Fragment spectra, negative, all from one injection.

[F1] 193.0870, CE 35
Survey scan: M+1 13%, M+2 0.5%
strong (>30%): 193.0867 [precursor]
medium (5-30%): 178.0633 [C10H10O3-•]
weak (<5%): 102.9332 130.9395 177.0559 [C10H9O3-]
Assignment: C11H13O3-; most likely C11H14O3 as [M-H]-. No structure assigned. (p = 0.97). RT 9.2 min.

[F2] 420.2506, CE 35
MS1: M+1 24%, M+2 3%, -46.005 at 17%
strong (>30%): 374.2449 [C21H32N3O3-]
medium (5-30%): 375.2480
Assignment: Ion formula C22H34N3O5-; adduct and structure open. Likely class: Benzene and substituted derivatives. (p = 0.96). RT 9.4 min.

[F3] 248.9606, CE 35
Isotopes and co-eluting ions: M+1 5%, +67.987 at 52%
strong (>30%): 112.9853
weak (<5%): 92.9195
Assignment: No annotation. RT 9.6 min.

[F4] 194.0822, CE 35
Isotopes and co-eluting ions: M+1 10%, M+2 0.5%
strong (>30%): 194.0819 [precursor]
medium (5-30%): 179.0584 [C9H9NO3-•]
weak (<5%): 108.0213 130.9921 149.0605 [C9H9O2-] 164.0839 178.0504 [C9H8NO3-]
Assignment: C10H12NO3-; most likely C10H13NO3 as [M-H]-. No structure assigned. (p = 1.00). RT 9.7 min.
Possible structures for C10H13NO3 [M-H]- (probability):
15% 2-tert-butyl-4-nitrophenol, CC(C)(C)c1cc([N+](=O)[O-])ccc1O
85% something else

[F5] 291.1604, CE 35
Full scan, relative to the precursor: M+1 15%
strong (>30%): 263.1653 [C16H23O3-] 291.1601 [precursor]
medium (5-30%): 92.9953 116.9951 160.0888 [C11H12O-•] 162.1044 [C11H14O-•] 166.9925 186.9984 205.1592 [C14H21O-] 207.0044 219.1753 [C15H23O-] 235.1699 [C15H23O2-] 245.1539 [C16H21O2-] 270.9810
weak (<5%): 61.9880 76.9254 85.0513 98.8982 108.9902
Assignment: Ion formula C17H23O4-; adduct and structure open. (p = 0.99). RT 9.8 min.

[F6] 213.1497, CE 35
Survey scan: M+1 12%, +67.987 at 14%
strong (>30%): 59.0135 [C2H3O2-]
medium (5-30%): 61.9879 93.9018 192.9897
Assignment: Ion formula C12H21O3-; adduct and structure open. (p = 0.98). RT 9.8 min.

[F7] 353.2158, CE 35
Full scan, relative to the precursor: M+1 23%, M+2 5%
strong (>30%): 353.2156 [precursor]
medium (5-30%): 183.0119 [C8H7O3S-] 184.0197 [C8H8O3S-•]
weak (<5%): 55.0616 56.0875 61.9879 66.9144 92.9981 96.9596 143.1743 176.1609 216.9882 223.0499 228.9892 232.1248 248.9948 266.9854 332.9772
Assignment: C20H33O3S-; most likely C20H34O3S as [M-H]-. No structure assigned. Likely class: Benzene and substituted derivatives. (p = 0.93). RT 9.9 min.
Possible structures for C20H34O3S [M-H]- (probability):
18% 4-tetradecan-2-ylbenzenesulfonic acid, CCCCCCCCCCCCC(C)c1ccc(S(=O)(=O)O)cc1
8% 4-tetradecan-3-ylbenzenesulfonic acid, CCCCCCCCCCCC(CC)c1ccc(S(=O)(=O)O)cc1
8% 4-tetradecan-6-ylbenzenesulfonic acid, CCCCCCCCC(CCCCC)c1ccc(S(=O)(=O)O)cc1
4% 4-tetradecan-4-ylbenzenesulfonic acid, CCCCCCCCCCC(CCC)c1ccc(S(=O)(=O)O)cc1
4% 4-tetradecylbenzenesulfonic acid, CCCCCCCCCCCCCCc1ccc(S(=O)(=O)O)cc1
58% something else

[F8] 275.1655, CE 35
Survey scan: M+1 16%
strong (>30%): 231.1751 [C16H23O-] 275.1651 [precursor]
Assignment: C17H23O3-; most likely C17H24O3 as [M-H]-. No structure assigned. (p = 0.77). RT 10.0 min.
Possible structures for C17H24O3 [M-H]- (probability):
43% 3,5-Di-tert-butyl-4-hydroxycinnamic acid, (E)-, CC(C)(C)c1cc(C=CC(=O)O)cc(C(C)(C)C)c1O
3% CC1=CC(=O)C2C(C)(C)CCCC2(C)C12CCC(=O)O2
54% something else

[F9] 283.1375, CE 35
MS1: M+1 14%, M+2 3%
strong (>30%): 183.0118 [C8H7O3S-] 283.1370 [precursor]
medium (5-30%): 184.0201 [C8H8O3S-•]
Assignment: C15H23O3S-; most likely C15H24O3S as [M-H]-. No structure assigned. Likely class: Benzene and substituted derivatives. (p = 1.00). RT 10.1 min.
Possible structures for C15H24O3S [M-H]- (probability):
10% 4-nonan-2-ylbenzenesulfonic acid, CCCCCCCC(C)c1ccc(S(=O)(=O)O)cc1
4% 4-(4,6-dimethylheptan-2-yl)benzenesulfonic acid, CC(C)CC(C)CC(C)c1ccc(S(=O)(=O)O)cc1
86% something else

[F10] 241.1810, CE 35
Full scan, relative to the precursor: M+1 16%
strong (>30%): 59.0135 [C2H3O2-]
medium (5-30%): 137.0013 241.1811 [precursor]
Assignment: C14H25O3-; most likely C14H26O3 as [M-H]-. No structure assigned. (p = 0.96). RT 10.2 min.

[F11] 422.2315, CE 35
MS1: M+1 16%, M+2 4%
strong (>30%): 225.1857 [C14H25O2-]
medium (5-30%): 196.0375 [C5H11NO5P-] 226.1887 278.9861 298.9930 422.2311 [precursor]
weak (<5%): 78.9586 [O3P-]
Assignment: lysophosphatidylethanolamine; LPE 14:1; C19H38NO7P; [M-H]-. RT 10.2 min.

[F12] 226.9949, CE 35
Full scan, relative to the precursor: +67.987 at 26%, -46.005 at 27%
strong (>30%): 92.9955 [C3F3-] 130.9834 142.9923 [C4F5-] 162.9982 [C4HF6-]
medium (5-30%): 102.9882 132.8583 158.9782
Assignment: Ion formula C5H2F7O2-; adduct and structure open. (p = 0.99). RT 10.3 min.

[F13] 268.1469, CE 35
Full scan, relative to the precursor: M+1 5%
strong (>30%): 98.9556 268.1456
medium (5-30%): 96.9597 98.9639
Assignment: Unassigned. RT 10.3 min.

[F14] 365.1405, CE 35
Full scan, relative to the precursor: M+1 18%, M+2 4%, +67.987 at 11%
strong (>30%): 297.1527 [C16H25O3S-]
medium (5-30%): 183.0118 [C8H7O3S-] 298.1560
Assignment: C17H26NaO5S-; most likely C16H26O3S as [M-H+HCOONa]-. No structure assigned. Likely class: Benzene and substituted derivatives. Another ion of the same compound would help confirm this. (p = 0.93). RT 10.4 min.

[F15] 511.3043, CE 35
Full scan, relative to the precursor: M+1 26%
strong (>30%): 283.2641 [C18H35O2-] 511.3037 [precursor]
medium (5-30%): 152.9955 [C3H6O5P-]
weak (<5%): 284.2675
Assignment: lysophosphatidylglycerol; LPG 18:0; C24H49O9P; [M-H]-. The spectrum gives chain length, not branching or attachment site. RT 10.6 min.

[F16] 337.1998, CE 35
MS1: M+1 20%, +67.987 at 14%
strong (>30%): 59.0135 [C2H3O2-] 269.2120 [C16H29O3-] 293.2848
medium (5-30%): 71.0914 92.9495 96.9597 129.1195 212.1486 232.9838 258.0904
Assignment: Ion formula C17H30NaO5-; adduct and structure open. Another ion of the same compound would help confirm this. (p = 0.93). RT 10.7 min.

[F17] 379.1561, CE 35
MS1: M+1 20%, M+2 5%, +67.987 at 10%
strong (>30%): 311.1684 [C17H27O3S-]
medium (5-30%): 183.0118 [C8H7O3S-] 312.1715
Assignment: C18H28NaO5S-; most likely C17H28O3S as [M-H+HCOONa]-. No structure assigned. Likely class: Benzene and substituted derivatives. Another ion of the same compound would help confirm this. (p = 0.93). RT 10.7 min.

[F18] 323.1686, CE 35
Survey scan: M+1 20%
strong (>30%): 323.1683 [precursor]
medium (5-30%): 183.0118 [C8H7O3S-]
weak (<5%): 142.0473 144.8573 178.9921 184.0193 [C8H8O3S-•] 198.9986 209.0277 [C10H9O3S-] 210.0352 [C10H10O3S-•] 219.0048 223.0427 [C11H11O3S-] 224.0506 [C11H12O3S-•] 237.0583 [C12H13O3S-] 269.8976
Assignment: C18H27O3S-; most likely C18H28O3S as [M-H]-. No structure assigned. Likely class: Tetralins. (p = 0.98). RT 10.7 min.
Possible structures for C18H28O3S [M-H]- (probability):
17% CCCCCCCC1CCC(C)c2ccc(S(=O)(=O)O)cc21
3% CCCCCCCCC1CCCc2ccc(S(=O)(=O)O)cc21 (in silico)
80% something else

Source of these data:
Organism or sample type: Vibrio cholerae
Acquired on: Thermo Fusion Orbitrap
Method: rp neg
Strain: N16961 background
Material: bacterial cells
Sample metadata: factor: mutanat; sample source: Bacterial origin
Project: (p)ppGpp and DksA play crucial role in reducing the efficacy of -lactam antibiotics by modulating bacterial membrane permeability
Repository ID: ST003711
